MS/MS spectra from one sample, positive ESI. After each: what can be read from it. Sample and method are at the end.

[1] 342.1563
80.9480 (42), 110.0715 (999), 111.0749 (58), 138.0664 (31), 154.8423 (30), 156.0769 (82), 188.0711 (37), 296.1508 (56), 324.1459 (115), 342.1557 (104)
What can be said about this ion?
[M+H]+, C17H19N5O3, NC(Cc1c[nH]cn1)C(=O)NC(Cc1c[nH]c2ccccc12)C(=O)O, His Trp from METLIN [level 2]. (Organic acids and derivatives / Carboxylic acids and derivatives). It comes off at 36 s.
Annotated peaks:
110.0715 C5H8N3+ histidine immonium
138.0664 C6H8N3O+ (piece *C(=O)C(N)Cc1c[nH]cn1)
156.0769 C6H10N3O2+ loss of C11H10N2O
188.0711 C11H10NO2+ (piece *C(Cc1c[nH]c2ccccc12)C(=O)O)
296.1508 C16H18N5O+ loss of CH2O2
324.1459 C17H18N5O2+ loss of H2O
342.1557 C17H20N5O3+ precursor

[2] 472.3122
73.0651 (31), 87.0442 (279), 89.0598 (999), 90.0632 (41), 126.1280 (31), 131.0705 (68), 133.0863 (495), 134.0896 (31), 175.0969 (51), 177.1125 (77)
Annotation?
C21H46NO10+; most likely C21H42O10 as [M+NH4]+. No structure assigned. Class: Organooxygen compounds. Estimated probability 0.90. It comes off at 200 s.
Annotated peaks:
87.0442 C4H7O2+
89.0598 C4H9O2+
131.0705 C6H11O3+
133.0863 C6H13O3+
175.0969 C8H15O4+
177.1125 C8H17O4+
Chance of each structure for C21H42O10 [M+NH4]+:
C=C(C)OCCOCCOCCOCCOCCOCCOCCOCCOCCO (in silico) (0.08)
CC1(C)OCCOCCOCCOCCOCCOCCOCCOCCOCCO1 (in silico) (0.04)
other (0.88)

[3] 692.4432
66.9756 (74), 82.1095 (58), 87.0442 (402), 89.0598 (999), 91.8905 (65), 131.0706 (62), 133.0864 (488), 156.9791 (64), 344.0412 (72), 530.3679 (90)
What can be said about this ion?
C31H66NO15+; most likely C31H62O15 as [M+NH4]+. No structure assigned. Estimated probability 0.95. It comes off at 212 s.
Annotated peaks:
87.0442 C4H7O2+
89.0598 C4H9O2+
131.0706 C6H11O3+
133.0864 C6H13O3+
530.3679 C28H52NO8+ loss of C3H14O7
Chance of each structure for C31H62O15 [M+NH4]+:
C=CCOCCOCCOCCOCCOCCOCCOCCOCCOCCOCCOCCOCCOCCOCCO (0.26)
CC(C)(C)OC(=O)CCOCCOCCOCCOCCOCCOCCOCCOCCOCCOCCOCCOCCO (0.20)
COC(=O)CCOCCOCCOCCOCCOCCOCCOCCOCCOCCOCCOCCOCCOC(C)C (0.05)
other (0.49)

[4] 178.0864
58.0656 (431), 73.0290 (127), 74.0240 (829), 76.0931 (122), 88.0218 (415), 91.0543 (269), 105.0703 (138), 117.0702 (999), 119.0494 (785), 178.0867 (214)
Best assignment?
Ion formula C10H12NO2+; adduct and structure open. Estimated probability 0.97. It comes off at 254 s.
Annotated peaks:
58.0656 C3H8N+ loss of C7H4O2
73.0290 C3H5O2+ loss of C7H7N
74.0240 C2H4NO2+ loss of C8H8
91.0543 C7H7+ loss of C3H5NO2
105.0703 C8H9+ loss of C2H3NO2
117.0702 C9H9+ loss of CH3NO2
119.0494 C8H7O+ loss of C2H5NO
178.0867 C10H12NO2+ precursor

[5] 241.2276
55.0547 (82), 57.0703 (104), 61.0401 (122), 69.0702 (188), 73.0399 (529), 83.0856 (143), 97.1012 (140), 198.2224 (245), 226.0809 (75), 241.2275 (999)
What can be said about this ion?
C14H29N2O+; most likely C14H28N2O as [M+H]+. No structure assigned. Estimated probability 0.88. It comes off at 267 s.
Annotated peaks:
55.0547 C4H7+ loss of C10H22N2O
57.0703 C4H9+ loss of C10H20N2O
69.0702 C5H9+ loss of C9H20N2O
73.0399 C2H5N2O+ loss of C12H24
83.0856 C6H11+ loss of C8H18N2O
97.1012 C7H13+ loss of C7H16N2O
198.2224 C13H28N+ loss of HNCO
241.2275 C14H29N2O+ precursor
Chance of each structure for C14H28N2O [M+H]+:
5,5-dipentyl-1,3-diazinan-2-one, CCCCCC1(CCCCC)CNC(=O)NC1 (0.08)
4-undecylimidazolidin-2-one, CCCCCCCCCCCC1CNC(=O)N1 (0.08)
other (0.84)
